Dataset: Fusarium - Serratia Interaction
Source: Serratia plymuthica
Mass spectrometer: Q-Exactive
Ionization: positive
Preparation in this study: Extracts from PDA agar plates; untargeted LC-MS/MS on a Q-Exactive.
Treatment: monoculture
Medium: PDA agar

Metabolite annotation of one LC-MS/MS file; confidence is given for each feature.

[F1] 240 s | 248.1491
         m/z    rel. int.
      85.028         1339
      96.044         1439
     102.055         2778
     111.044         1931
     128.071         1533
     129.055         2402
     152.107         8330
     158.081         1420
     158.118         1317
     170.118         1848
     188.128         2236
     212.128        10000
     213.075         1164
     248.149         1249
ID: Ion C11H22NO5+, likely [M+H]+ of C11H21NO5; structure open. Estimated probability 0.95.
Peak assignments: 248.149 = precursor; 212.128 = C11H18NO3+ (loss of 2 H2O); 188.128 = C9H18NO3+ (loss of C2H4O2); 170.118 = C9H16NO2+ (loss of C2H6O3); 158.118 = C8H16NO2+ (loss of C3H6O3); 158.081 = C7H12NO3+ (loss of C4H10O2); 152.107 = C9H14NO+ (loss of C2H8O4); 129.055 = C6H9O3+; 128.071 = C6H10NO2+; 111.044 = C6H7O2+; 102.055 = C4H8NO2+; 96.044 = C5H6NO+; 85.028 = C4H5O2+

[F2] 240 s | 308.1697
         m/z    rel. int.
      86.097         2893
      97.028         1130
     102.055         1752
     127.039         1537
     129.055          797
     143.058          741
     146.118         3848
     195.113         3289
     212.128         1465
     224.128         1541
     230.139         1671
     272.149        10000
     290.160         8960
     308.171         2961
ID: Ion C13H26NO7+, likely [M+H]+ of C13H25NO7; structure open. Class: Carboxylic acids and derivatives. Estimated probability 0.92.
Peak assignments: 308.171 = precursor; 290.160 = C13H24NO6+ (loss of H2O); 272.149 = C13H22NO5+ (loss of 2 H2O); 230.139 = C11H20NO4+ (loss of C2H6O3); 224.128 = C12H18NO3+ (loss of CH8O4); 212.128 = C11H18NO3+ (loss of C2H8O4); 146.118 = C7H16NO2+; 129.055 = C6H9O3+; 127.039 = C6H7O3+; 102.055 = C4H8NO2+; 97.028 = C5H5O2+; 86.097 = C5H12N+

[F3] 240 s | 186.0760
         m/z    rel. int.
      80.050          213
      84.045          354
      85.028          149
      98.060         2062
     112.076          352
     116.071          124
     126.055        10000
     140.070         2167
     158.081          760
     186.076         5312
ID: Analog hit: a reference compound | CCNC(CCCC(=O)O)C(=O)O | [M+H]+ | delta -4.0313 | -H4. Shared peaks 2, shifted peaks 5. That gives C8H11NO4 ([M+H]+). Most simply four fewer hydrogens (two more double bonds or rings), position undetermined. Treat the relationship as a lead only.
Peak assignments: 186.076 = precursor; 140.070 = C7H10NO2+ (loss of CH2O2); 126.055 = C6H8NO2+ (loss of C2H4O2); 116.071 = C5H10NO2+ (loss of C3H2O2); 112.076 = C6H10NO+ (loss of C2H2O3); 98.060 = C5H8NO+ (loss of C3H4O3); 84.045 = C4H6NO+; 80.050 = C5H6N+

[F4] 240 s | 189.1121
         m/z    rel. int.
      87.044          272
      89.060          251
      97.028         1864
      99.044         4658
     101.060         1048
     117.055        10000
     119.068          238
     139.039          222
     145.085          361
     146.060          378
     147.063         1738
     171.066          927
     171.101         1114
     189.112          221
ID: Ion C9H17O4+, likely [M+H]+ of C9H16O4; structure open. Estimated probability 0.73.
Peak assignments: 189.112 = precursor; 171.101 = C9H15O3+ (loss of H2O); 117.055 = C5H9O3+ (loss of C4H8O); 101.060 = C5H9O2+ (loss of C4H8O2); 99.044 = C5H7O2+ (loss of C4H10O2); 97.028 = C5H5O2+ (loss of C4H12O2)

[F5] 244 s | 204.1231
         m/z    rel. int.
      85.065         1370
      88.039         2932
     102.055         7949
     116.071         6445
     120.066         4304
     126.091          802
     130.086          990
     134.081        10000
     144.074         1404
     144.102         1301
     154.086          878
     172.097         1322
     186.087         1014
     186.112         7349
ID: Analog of 3-hydroxypentanoyl homoserine (CCC(O)CC(=O)NC(CCO)C(=O)O); mass difference -15.9949, -O. 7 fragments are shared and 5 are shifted. Formula C9H17NO4, [M+H]+. Treat the relationship as a lead only.
Peak assignments: 186.112 = C9H16NO3+ (loss of H2O); 172.097 = C8H14NO3+ (loss of CH4O); 154.086 = C8H12NO2+ (loss of CH6O2); 144.102 = C7H14NO2+ (loss of C2H4O2); 134.081 = C5H12NO3+ (loss of C4H6O); 130.086 = C6H12NO2+ (loss of C3H6O2); 126.091 = C7H12NO+ (loss of C2H6O3); 116.071 = C5H10NO2+ (loss of C4H8O2); 102.055 = C4H8NO2+; 88.039 = C3H6NO2+

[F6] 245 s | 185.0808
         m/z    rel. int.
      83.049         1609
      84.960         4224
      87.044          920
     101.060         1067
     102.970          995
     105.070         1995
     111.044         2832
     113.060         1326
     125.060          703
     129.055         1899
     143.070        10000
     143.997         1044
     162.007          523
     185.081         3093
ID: Composition C9H13O4+; not identified further. Estimated probability 0.98.
Peak assignments: 185.081 = precursor; 143.070 = C7H11O3+ (loss of C2H2O); 129.055 = C6H9O3+ (loss of C3H4O); 125.060 = C7H9O2+ (loss of C2H4O2); 113.060 = C6H9O2+ (loss of C3H4O2); 111.044 = C6H7O2+ (loss of C3H6O2); 105.070 = C8H9+ (loss of CH4O4); 101.060 = C5H9O2+ (loss of C4H4O2); 87.044 = C4H7O2+ (loss of C5H6O2); 83.049 = C5H7O+

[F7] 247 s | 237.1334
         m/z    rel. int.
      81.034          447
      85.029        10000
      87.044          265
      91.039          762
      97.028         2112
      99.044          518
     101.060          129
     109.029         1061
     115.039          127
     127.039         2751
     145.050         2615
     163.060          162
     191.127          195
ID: Ion C10H21O6+, likely [M+H]+ of C10H20O6; structure open. Class: Organooxygen compounds. Estimated probability 0.99.
Chance of each structure for C10H20O6 [M+H]+: Butyl-a-glucopyranoside, CCCCOC1OC(CO)C(O)C(O)C1O 11%; 2-butan-2-yloxy-6-(hydroxymethyl)oxane-3,4,5-triol, CCC(C)OC1OC(CO)C(O)C(O)C1O 5%; 2-(hydroxymethyl)-6-(2-methylpropoxy)oxane-3,4,5-triol, CC(C)COC1OC(CO)C(O)C(O)C1O 5%; something else 79%
Peak assignments: 127.039 = C6H7O3+; 109.029 = C6H5O2+; 99.044 = C5H7O2+; 97.028 = C5H5O2+; 91.039 = C3H7O3+; 85.029 = C4H5O2+; 81.034 = C5H5O+

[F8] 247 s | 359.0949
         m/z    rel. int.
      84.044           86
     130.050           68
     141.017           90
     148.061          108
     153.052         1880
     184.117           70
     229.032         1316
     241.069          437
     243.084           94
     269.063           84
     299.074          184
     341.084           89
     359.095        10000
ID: Ion C13H20NaO10+, likely [M+Na]+ of C13H20O10; structure open. Estimated probability 0.92.
Peak assignments: 359.095 = precursor; 341.084 = C13H18NaO9+ (loss of H2O); 299.074 = C11H16NaO8+ (loss of C2H4O2); 269.063 = C10H14NaO7+ (loss of C3H6O3); 243.084 = C9H16NaO6+; 241.069 = C9H14NaO6+; 229.032 = C7H10NaO7+; 153.052 = C6H10NaO3+; 141.017 = C4H6NaO4+
